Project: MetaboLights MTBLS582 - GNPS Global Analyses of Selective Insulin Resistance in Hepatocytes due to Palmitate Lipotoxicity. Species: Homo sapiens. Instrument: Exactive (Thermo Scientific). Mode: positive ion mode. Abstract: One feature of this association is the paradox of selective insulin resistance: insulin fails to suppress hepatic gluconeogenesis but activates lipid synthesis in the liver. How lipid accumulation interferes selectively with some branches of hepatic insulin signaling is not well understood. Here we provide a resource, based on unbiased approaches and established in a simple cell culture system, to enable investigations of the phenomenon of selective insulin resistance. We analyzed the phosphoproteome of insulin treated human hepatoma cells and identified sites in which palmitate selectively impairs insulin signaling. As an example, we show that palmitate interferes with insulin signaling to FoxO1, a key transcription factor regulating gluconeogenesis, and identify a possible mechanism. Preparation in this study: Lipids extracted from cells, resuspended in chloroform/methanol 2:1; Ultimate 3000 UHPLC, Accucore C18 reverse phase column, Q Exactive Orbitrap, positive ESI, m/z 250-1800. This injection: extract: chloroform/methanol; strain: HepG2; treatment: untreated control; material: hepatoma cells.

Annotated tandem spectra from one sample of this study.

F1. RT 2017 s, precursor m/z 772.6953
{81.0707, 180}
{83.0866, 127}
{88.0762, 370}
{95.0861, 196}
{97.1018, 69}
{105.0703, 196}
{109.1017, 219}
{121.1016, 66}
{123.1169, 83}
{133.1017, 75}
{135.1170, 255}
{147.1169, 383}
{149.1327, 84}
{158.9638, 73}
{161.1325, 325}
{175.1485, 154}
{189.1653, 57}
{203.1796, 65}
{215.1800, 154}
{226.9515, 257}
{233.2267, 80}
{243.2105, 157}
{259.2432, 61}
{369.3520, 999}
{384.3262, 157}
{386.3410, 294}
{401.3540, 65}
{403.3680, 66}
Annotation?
Ion formula C53H90NO2+; adduct and structure open. Likely class: Steroids and steroid derivatives.

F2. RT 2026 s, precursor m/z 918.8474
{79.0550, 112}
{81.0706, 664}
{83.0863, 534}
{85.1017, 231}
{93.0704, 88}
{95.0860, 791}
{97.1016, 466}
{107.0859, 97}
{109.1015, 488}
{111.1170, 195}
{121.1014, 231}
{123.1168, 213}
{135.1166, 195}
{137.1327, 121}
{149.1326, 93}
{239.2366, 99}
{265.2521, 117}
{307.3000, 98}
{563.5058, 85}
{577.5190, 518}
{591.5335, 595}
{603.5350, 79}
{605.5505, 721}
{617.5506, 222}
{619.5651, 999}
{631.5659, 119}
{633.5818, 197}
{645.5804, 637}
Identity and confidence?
Fragments: 109.1015 C8H13+, 97.1016 C7H13+, 95.0860 C7H11+, 85.1017 C6H13+, 83.0863 C6H11+, 81.0706 C6H9+. [M+NH4]+ of TG 55:2, C58H108O6 (rule-based lipid annotation).

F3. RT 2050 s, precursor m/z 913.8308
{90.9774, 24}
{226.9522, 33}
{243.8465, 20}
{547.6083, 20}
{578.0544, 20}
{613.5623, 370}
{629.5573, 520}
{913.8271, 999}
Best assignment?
Unknown.

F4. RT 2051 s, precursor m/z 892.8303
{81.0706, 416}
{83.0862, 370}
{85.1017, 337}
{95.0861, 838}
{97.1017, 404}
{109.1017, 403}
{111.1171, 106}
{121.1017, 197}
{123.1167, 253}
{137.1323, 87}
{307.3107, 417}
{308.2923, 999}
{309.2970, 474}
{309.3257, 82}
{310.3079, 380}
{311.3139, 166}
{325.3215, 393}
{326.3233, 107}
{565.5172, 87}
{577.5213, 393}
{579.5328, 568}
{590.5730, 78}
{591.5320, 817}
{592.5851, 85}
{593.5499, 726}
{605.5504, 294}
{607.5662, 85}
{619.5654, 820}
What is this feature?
[M+NH4]+ of TG 53:1, C56H106O6 (rule-based lipid annotation). Sum composition; the individual chains are not resolved.

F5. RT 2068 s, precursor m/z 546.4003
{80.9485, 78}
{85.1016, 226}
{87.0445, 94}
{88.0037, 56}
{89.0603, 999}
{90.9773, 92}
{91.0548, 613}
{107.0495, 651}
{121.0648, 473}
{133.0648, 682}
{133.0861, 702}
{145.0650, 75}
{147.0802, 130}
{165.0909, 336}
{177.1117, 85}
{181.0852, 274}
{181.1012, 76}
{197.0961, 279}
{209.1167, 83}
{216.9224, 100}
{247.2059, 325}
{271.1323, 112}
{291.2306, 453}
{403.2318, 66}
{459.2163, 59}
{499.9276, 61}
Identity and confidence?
Ion C29H56NO8+, likely [M+NH4]+ of C29H52O8; structure open.
Possible structures for C29H52O8 [M+NH4]+ (probability): CCCCCCCCCc1ccc(OCCOCCOCCOCCOCCOCCOCCO)cc1: 0.45; CCCCCCCCCc1ccccc1OCCOCCOCCOCCOCCOCCOCCO: 0.21; something else: 0.34

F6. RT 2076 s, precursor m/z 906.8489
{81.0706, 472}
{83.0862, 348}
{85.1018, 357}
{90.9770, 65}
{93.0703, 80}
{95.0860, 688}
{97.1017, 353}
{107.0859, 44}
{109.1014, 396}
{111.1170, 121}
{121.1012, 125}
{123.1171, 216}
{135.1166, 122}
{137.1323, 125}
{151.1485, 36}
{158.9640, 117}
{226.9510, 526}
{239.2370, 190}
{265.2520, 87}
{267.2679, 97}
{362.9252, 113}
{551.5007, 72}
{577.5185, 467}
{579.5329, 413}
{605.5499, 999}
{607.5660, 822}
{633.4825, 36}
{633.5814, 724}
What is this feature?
Level 3: TG 54:1 | C57H108O6 | [M+NH4]+.

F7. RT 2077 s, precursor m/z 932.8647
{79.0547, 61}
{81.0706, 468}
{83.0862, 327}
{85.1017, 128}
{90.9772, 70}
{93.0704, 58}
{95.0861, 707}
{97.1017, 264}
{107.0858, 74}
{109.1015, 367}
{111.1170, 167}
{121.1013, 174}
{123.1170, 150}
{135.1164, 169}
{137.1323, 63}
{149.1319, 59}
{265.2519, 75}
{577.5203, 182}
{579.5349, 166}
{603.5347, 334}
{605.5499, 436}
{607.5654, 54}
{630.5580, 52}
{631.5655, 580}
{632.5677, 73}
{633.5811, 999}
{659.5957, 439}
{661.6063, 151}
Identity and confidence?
Main product ions: 577.5203 C37H69O4+, 109.1015 C8H13+, 97.1017 C7H13+, 95.0861 C7H11+, 83.0862 C6H11+, 81.0706 C6H9+. Level 3: TG 56:2 | C59H110O6 | [M+NH4]+.

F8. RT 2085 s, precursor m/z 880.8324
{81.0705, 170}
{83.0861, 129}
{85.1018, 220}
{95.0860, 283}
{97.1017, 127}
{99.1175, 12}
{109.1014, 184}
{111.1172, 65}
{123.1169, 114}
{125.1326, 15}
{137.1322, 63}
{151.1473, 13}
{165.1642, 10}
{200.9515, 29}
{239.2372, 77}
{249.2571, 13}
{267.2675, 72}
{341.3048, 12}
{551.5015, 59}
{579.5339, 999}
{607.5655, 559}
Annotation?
Level 3: TG 52:0 | C55H106O6 | [M+NH4]+. Sum composition; the individual chains are not resolved.

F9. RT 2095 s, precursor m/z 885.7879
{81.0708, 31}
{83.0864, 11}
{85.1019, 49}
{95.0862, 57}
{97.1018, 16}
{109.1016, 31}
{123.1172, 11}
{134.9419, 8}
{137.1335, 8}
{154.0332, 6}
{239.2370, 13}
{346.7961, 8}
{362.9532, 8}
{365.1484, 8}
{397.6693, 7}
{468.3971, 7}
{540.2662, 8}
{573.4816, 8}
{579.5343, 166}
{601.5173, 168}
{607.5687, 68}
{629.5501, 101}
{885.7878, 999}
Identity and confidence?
Ion formula probably C55H106NaO6+.

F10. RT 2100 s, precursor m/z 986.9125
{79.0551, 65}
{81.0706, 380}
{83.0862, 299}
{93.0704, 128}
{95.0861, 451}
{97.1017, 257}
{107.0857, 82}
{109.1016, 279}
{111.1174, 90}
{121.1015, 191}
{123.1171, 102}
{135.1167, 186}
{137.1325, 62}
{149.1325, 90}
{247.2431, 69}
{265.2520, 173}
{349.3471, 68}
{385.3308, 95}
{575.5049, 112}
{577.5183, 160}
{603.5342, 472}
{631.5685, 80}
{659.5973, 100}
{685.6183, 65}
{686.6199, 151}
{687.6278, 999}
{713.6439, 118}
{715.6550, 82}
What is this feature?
Fragments: 121.1015 C9H13+, 109.1016 C8H13+, 97.1017 C7H13+, 95.0861 C7H11+, 83.0862 C6H11+, 81.0706 C6H9+. Level 3: TG 60:3 | C63H116O6 | [M+NH4]+. Only the total of carbons and double bonds is known.

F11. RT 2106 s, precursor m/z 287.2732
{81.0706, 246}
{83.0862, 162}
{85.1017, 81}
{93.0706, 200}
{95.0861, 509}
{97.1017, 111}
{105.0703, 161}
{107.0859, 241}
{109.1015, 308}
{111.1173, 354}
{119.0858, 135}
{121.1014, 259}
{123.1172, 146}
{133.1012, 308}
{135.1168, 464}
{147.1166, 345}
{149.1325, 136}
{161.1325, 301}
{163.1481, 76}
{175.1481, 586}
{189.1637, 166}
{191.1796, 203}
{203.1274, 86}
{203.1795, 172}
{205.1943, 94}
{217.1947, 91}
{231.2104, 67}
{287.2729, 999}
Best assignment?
Ion formula C21H35+; adduct and structure open.

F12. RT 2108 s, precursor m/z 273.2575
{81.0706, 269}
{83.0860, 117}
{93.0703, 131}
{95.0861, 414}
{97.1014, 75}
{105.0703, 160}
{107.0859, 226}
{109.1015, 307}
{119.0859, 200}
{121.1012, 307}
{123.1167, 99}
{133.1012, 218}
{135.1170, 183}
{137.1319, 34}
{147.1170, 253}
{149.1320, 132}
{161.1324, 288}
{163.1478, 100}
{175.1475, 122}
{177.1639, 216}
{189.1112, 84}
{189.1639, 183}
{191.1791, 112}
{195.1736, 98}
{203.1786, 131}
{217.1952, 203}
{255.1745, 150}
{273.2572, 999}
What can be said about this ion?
Assigned ions: 161.1324 C12H17+, 147.1170 C11H15+, 121.1012 C9H13+, 109.1015 C8H13+, 95.0861 C7H11+, 81.0706 C6H9+. Ion formula C20H33+; adduct and structure open.

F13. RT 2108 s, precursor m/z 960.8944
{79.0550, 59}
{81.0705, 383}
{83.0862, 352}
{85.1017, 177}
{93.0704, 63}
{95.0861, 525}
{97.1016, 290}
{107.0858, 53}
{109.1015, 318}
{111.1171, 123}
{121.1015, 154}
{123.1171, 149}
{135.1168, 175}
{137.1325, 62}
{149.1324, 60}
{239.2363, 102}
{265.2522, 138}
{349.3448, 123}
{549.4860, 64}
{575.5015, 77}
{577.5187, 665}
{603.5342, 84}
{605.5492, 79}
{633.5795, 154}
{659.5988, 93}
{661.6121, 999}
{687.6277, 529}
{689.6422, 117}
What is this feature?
Assigned ions: 109.1015 C8H13+, 95.0861 C7H11+, 83.0862 C6H11+, 81.0705 C6H9+. Level 3: TG 58:2 | C61H114O6 | [M+NH4]+. Only the total of carbons and double bonds is known.

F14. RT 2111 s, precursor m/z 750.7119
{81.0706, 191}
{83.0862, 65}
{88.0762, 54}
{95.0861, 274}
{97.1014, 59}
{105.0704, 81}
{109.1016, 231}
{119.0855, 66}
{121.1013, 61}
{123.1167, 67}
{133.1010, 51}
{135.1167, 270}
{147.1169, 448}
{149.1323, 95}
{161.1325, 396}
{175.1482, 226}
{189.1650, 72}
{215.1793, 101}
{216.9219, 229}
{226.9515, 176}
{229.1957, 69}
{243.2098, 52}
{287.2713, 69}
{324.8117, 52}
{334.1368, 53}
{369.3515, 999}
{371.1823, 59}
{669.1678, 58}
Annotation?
Fragments: 161.1325 C12H17+, 147.1169 C11H15+, 135.1167 C10H15+, 95.0861 C7H11+. Fragments are those of a cholesteryl ester. Mass fits CE 24:2, C51H88O2, as [M+NH4]+.

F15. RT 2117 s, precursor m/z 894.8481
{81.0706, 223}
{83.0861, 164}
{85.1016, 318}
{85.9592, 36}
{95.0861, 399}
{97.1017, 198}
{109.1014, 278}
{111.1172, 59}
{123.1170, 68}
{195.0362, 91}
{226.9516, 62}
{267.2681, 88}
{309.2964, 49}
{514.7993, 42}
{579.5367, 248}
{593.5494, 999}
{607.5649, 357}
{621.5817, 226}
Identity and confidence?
Fragment formulas: 579.5367 C37H71O4+, 109.1014 C8H13+, 97.1017 C7H13+, 95.0861 C7H11+, 85.1016 C6H13+, 81.0706 C6H9+. [M+NH4]+ of TG 53:0, C56H108O6 (rule-based lipid annotation). Sum composition; the individual chains are not resolved.

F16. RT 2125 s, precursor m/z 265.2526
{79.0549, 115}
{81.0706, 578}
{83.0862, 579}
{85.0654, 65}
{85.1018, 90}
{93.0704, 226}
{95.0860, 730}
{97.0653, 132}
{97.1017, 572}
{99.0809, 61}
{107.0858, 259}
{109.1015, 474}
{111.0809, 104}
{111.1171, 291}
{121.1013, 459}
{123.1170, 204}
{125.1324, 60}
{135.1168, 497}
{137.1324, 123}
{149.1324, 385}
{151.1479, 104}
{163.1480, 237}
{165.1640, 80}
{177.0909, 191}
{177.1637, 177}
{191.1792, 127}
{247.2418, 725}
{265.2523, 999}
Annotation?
Ion formula C18H33O+; adduct and structure open. Likely class: Fatty Acyls. Possibly formed in the source.

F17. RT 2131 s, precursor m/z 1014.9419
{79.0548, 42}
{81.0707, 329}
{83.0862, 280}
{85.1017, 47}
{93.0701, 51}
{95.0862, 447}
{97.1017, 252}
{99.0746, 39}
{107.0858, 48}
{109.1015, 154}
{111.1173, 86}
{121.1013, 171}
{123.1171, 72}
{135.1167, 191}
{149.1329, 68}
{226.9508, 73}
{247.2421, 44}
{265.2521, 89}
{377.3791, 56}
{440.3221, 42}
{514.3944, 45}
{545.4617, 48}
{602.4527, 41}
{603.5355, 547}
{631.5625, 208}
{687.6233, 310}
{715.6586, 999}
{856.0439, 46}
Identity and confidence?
Fragment formulas: 603.5355 C39H71O4+, 95.0862 C7H11+, 83.0862 C6H11+, 81.0707 C6H9+. [M+NH4]+ of TG 62:3, C65H120O6 (rule-based lipid annotation). Sum composition; the individual chains are not resolved.

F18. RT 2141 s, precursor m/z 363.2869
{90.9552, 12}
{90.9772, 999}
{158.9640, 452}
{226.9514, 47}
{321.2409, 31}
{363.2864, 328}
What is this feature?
Not annotated.

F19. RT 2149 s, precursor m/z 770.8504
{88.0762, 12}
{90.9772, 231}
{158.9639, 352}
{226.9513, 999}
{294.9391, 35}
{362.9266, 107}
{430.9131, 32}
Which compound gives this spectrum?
No confident match or formula.

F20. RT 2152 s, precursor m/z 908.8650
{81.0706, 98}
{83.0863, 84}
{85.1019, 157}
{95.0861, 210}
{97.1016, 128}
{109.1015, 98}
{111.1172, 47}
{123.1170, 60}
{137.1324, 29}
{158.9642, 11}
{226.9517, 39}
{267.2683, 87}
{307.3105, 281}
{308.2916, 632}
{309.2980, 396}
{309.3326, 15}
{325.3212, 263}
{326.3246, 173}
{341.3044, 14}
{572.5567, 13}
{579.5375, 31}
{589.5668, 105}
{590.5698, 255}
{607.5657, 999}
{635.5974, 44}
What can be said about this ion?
Fragments: 267.2683 C18H35O+, 109.1015 C8H13+, 97.1016 C7H13+, 95.0861 C7H11+, 85.1019 C6H13+, 81.0706 C6H9+. Lipid: TG 54:0 (C57H110O6, [M+NH4]+). Sum composition; the individual chains are not resolved.

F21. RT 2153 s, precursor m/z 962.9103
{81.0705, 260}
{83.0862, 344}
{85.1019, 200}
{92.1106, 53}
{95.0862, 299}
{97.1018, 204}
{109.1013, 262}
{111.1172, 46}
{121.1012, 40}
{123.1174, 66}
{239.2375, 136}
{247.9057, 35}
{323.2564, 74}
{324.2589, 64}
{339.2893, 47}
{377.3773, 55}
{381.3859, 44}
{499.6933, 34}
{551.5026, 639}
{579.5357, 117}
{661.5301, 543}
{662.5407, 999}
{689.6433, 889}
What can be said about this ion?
Level 3: TG 58:1 | C61H116O6 | [M+NH4]+. Only the total of carbons and double bonds is known.

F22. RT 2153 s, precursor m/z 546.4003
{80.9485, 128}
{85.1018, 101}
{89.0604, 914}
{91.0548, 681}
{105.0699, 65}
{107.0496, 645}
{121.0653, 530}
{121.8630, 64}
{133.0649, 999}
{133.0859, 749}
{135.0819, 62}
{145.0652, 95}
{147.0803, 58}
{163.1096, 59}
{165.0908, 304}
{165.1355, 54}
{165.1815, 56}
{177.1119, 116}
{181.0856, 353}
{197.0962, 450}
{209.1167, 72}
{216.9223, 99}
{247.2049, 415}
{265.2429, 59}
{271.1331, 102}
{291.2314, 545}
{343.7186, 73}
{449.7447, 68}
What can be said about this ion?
Ion C29H56NO8+, likely [M+NH4]+ of C29H52O8; structure open. Likely class: Phenol ethers.
Possible structures for C29H52O8 [M+NH4]+ (probability): CCCCCCCCCc1ccc(OCCOCCOCCOCCOCCOCCOCCO)cc1: 0.45; CCCCCCCCCc1ccccc1OCCOCCOCCOCCOCCOCCOCCO: 0.21; something else: 0.34
